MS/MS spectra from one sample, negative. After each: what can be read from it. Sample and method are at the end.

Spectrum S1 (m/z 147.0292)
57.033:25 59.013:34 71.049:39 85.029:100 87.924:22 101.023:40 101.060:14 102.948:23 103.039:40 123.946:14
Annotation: Composition C5H7O5-; not identified further. Estimated probability 1.00. tR 1.2 min. Energy setting: 57.

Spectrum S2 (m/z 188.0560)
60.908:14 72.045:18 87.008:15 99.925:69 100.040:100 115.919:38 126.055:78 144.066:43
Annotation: Fragments: 144.066 C6H10NO3-, 126.055 C6H8NO2-, 100.040 C4H6NO2-, 87.008 C3H3O3-, 72.045 C3H6NO-. Composition C7H10NO5-; not identified further. Estimated probability 1.00. tR 1.1 min. Energy setting: 57.

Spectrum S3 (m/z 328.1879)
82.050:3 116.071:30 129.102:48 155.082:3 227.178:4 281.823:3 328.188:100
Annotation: Assigned ions: 155.082 C7H11N2O2-, 129.102 C6H13N2O-, 116.071 C5H10NO2-. Composition C15H26N3O5-; not identified further. Estimated probability 0.94. tR 1.1 min. Energy setting: 57.

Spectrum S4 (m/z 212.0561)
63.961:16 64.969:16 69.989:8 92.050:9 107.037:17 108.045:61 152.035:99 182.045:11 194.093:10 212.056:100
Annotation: Peaks explained: 152.035 C7H6NO3-, 108.045 C6H6NO-. Composition C9H10NO5-; not identified further. Estimated probability 0.99. tR 1.1 min. Energy setting: 57.

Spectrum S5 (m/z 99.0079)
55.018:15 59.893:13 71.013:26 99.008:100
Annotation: Peaks explained: 71.013 C3H3O2-, 55.018 C3H3O-. C4H3O3-; most likely C4H4O3 as [M-H]-. No structure assigned. Estimated probability 0.92. tR 1.0 min. Energy setting: 57.
Ranked candidates for C4H4O3 [M-H]-: 0.37 Succinic anhydride, O=C1CCC(=O)O1; 0.08 1-(2,4-dioxabicyclo[1.1.0]butan-1-yl)ethanone, CC(=O)C12OC1O2; 0.06 3,6-dioxabicyclo[3.1.0]hexan-2-one, O=C1OCC2OC12; 0.04 2-hydroxyfuran-3-one, O=C1C=COC1O; 0.45 something else

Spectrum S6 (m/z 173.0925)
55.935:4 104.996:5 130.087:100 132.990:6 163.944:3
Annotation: C7H13N2O3-; most likely C7H14N2O3 as [M-H]-. No structure assigned. Estimated probability 0.93. tR 1.1 min. Energy setting: 57.

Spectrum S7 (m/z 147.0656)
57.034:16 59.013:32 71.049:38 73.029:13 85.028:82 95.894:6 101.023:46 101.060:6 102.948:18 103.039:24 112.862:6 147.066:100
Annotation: Fragments: 101.023 C4H5O3-, 85.028 C4H5O2-. Composition C6H11O4-; not identified further. Estimated probability 1.00. tR 1.1 min. Energy setting: 57.

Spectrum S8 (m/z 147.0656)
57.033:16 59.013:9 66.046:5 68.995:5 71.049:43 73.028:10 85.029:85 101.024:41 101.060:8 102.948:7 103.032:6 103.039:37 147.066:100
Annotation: Assigned ions: 103.039 C4H7O3-, 101.024 C4H5O3-, 85.029 C4H5O2-, 73.028 C3H5O2-, 71.049 C4H7O-, 57.033 C3H5O-. Composition C6H11O4-; not identified further. Estimated probability 1.00. tR 1.1 min. Energy setting: 57.

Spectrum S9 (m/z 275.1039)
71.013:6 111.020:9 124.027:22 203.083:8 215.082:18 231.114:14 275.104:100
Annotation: Peaks explained: 231.114 C13H15N2O2-, 215.082 C12H11N2O2-, 203.083 C11H11N2O2-, 111.020 C4H3N2O2-. Composition C14H15N2O4-; not identified further. Estimated probability 0.98. tR 1.1 min. Energy setting: 57.

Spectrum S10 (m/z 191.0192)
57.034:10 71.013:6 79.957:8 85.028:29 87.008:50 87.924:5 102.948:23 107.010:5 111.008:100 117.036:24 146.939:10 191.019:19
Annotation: Fragments: 111.008 C5H3O3-, 87.008 C3H3O3-, 85.028 C4H5O2-, 57.034 C3H5O-. Citric acid, C6H8O7, [M-H]-, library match (level 2). SMILES C(O)(CC(=O)O)(CC(=O)O)C(=O)O. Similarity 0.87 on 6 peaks. tR 1.0 min. Energy setting: 57.

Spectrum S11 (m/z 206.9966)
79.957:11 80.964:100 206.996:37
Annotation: C6H7O6S-; most likely C6H8O6S as [M-H]-. No structure assigned. Estimated probability 0.99. tR 1.0 min. Energy setting: 57.
Ranked candidates for C6H8O6S [M-H]-: 0.31 hydroxy-[5-(hydroxymethyl)furan-2-yl]methanesulfonic acid, O=S(=O)(O)C(O)c1ccc(CO)o1; 0.05 2-(2,5-dioxooxolan-3-yl)ethanesulfonic acid, O=C1CC(CCS(=O)(=O)O)C(=O)O1; 0.05 (4-methyl-2,5-dioxooxolan-3-yl)methanesulfonic acid, CC1C(=O)OC(=O)C1CS(=O)(=O)O; 0.03 4.5-Dimethyl-3-hydroxy-2,5-dihydrofuran-2-one sulfate, CC1=C(OS(=O)(=O)O)C(=O)OC1C; 0.56 something else

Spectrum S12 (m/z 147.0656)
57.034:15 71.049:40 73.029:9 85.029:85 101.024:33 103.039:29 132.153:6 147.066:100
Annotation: Fragments: 103.039 C4H7O3-, 101.024 C4H5O3-, 85.029 C4H5O2-, 73.029 C3H5O2-, 71.049 C4H7O-, 57.034 C3H5O-. Composition C6H11O4-; not identified further. Estimated probability 1.00. tR 1.0 min. Energy setting: 57.

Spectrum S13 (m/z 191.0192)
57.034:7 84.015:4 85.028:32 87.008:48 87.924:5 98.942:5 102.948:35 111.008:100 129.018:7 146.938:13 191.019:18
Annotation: Fragment formulas: 129.018 C5H5O4-, 111.008 C5H3O3-, 87.008 C3H3O3-, 85.028 C4H5O2-, 57.034 C3H5O-. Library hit: Citric acid; C6H8O7; [M-H]-; C(O)(CC(=O)O)(CC(=O)O)C(=O)O. (Organic acids and derivatives > Carboxylic acids and derivatives). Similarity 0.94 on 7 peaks. tR 1.0 min. Energy setting: 57.

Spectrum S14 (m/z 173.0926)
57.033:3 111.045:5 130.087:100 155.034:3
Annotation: Fragments: 130.087 C6H12NO2-, 111.045 C6H7O2-. C7H13N2O3-; most likely C7H14N2O3 as [M-H]-. No structure assigned. Estimated probability 0.99. tR 0.9 min. Energy setting: 57.
Ranked candidates for C7H14N2O3 [M-H]-: 0.19 CC(C)CC(NC(N)=O)C(=O)O; 0.15 2-(carbamoylamino)-3-methylpentanoic acid, CCC(C)C(NC(N)=O)C(=O)O; 0.66 something else

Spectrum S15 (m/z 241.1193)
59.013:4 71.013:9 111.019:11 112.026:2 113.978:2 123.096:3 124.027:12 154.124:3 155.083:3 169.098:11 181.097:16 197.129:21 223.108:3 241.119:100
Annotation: Fragments: 197.129 C10H17N2O2-, 181.097 C9H13N2O2-. Composition C11H17N2O4-; not identified further. Estimated probability 1.00. tR 1.0 min. Energy setting: 57.

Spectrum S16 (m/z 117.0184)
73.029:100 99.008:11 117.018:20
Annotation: Assigned ions: 99.008 C4H3O3-, 73.029 C3H5O2-. C4H5O4-; most likely C4H6O4 as [M-H]-. No structure assigned. Estimated probability 0.92. tR 1.1 min. Energy setting: 57.
Ranked candidates for C4H6O4 [M-H]-: 0.44 Succinic acid, O=C(O)CCC(=O)O; 0.05 Methylmalonic acid, CC(C(=O)O)C(=O)O; 0.04 CC(O)C(=O)C(=O)O; 0.47 something else

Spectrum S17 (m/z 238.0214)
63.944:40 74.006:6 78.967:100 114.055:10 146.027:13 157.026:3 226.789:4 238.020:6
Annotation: Fragments: 146.027 C5H8NO2S-, 78.967 CH3S2-. C7H12NO4S2-; most likely C7H13NO4S2 as [M-H]-. No structure assigned. Estimated probability 0.98. tR 1.0 min. Energy setting: 57.
Ranked candidates for C7H13NO4S2 [M-H]-: 0.08 CSSCC(NC(=O)C(C)O)C(=O)O (in silico); 0.07 CSSCC(NC(C)C(=O)O)C(=O)O (in silico); 0.85 something else

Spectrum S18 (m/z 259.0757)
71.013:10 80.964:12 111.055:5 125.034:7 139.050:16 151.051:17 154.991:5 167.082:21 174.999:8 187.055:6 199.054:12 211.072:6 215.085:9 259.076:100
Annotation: Main product ions: 167.082 C8H11N2O2-, 151.051 C7H7N2O2-, 139.050 C6H7N2O2-. Composition C10H15N2O4S-; not identified further. Class: Carboximidic acids and derivatives. Estimated probability 0.98. tR 1.0 min. Energy setting: 57.

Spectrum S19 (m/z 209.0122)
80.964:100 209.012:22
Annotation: C6H9O6S-; most likely C6H10O6S as [M-H]-. No structure assigned. Estimated probability 0.99. tR 1.2 min. Energy setting: 57.

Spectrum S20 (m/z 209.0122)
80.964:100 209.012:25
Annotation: C6H9O6S-; most likely C6H10O6S as [M-H]-. No structure assigned. Estimated probability 1.00. tR 1.1 min. Energy setting: 57.

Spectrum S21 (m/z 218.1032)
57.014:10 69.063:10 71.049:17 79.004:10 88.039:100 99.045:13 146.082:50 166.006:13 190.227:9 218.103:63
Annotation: Peaks explained: 146.082 C6H12NO3-, 99.045 C5H7O2-, 88.039 C3H6NO2-, 79.004 CH3O4-, 71.049 C4H7O-. Composition C9H16NO5-; not identified further. Class: Organooxygen compounds. Estimated probability 1.00. tR 1.1 min. Energy setting: 57.

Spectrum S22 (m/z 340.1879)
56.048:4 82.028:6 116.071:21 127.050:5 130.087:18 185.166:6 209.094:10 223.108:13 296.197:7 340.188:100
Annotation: Fragment formulas: 130.087 C6H12NO2-, 116.071 C5H10NO2-. C16H26N3O5-; most likely C16H27N3O5 as [M-H]-. No structure assigned. Estimated probability 0.96. tR 1.2 min. Energy setting: 57.

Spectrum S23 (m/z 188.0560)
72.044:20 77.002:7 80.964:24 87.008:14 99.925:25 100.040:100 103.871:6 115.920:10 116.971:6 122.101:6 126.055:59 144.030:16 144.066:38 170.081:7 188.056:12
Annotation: C7H10NO5-; most likely C7H11NO5 as [M-H]-. No structure assigned. Estimated probability 0.97. tR 1.1 min. Energy setting: 57.
Ranked candidates for C7H11NO5 [M-H]-: 0.17 CC(=O)C(=O)NC(C(=O)O)C(C)O (in silico); 0.83 something else

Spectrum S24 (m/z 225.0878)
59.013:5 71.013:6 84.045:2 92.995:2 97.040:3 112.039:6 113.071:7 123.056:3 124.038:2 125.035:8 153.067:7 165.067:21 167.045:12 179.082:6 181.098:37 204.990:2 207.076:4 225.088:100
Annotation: Main product ions: 181.098 C9H13N2O2-, 167.045 C7H7N2O3-, 165.067 C8H9N2O2-, 153.067 C7H9N2O2-, 125.035 C5H5N2O2-, 113.071 C5H9N2O-. Composition C10H13N2O4-; not identified further. Class: Carboxylic acids and derivatives. Estimated probability 1.00. tR 1.0 min. Energy setting: 57.

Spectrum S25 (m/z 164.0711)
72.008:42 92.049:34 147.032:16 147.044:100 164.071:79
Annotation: Main product ions: 147.044 C9H7O2-, 92.049 C6H6N-, 72.008 C2H2NO2-. C9H11NO2, seen as [M-H]-; assigned to Phenylalanine, NC(Cc1ccccc1)C(=O)O. Class: Carboxylic acids and derivatives. Estimated probability 0.93. tR 1.1 min. Energy setting: 57.
Ranked candidates for C9H11NO2 [M-H]-: 0.93 Phenylalanine, NC(Cc1ccccc1)C(=O)O; 0.07 something else

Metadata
MS platform: Thermo Q Exactive HF hybrid Orbitrap
Sample: material: bacterial growth medium; run type: medium control; treatment: vehicle (DMSO); dose: 20 µM; medium: Brain Heart Infusion; sample source: bacterial growth media
Dataset: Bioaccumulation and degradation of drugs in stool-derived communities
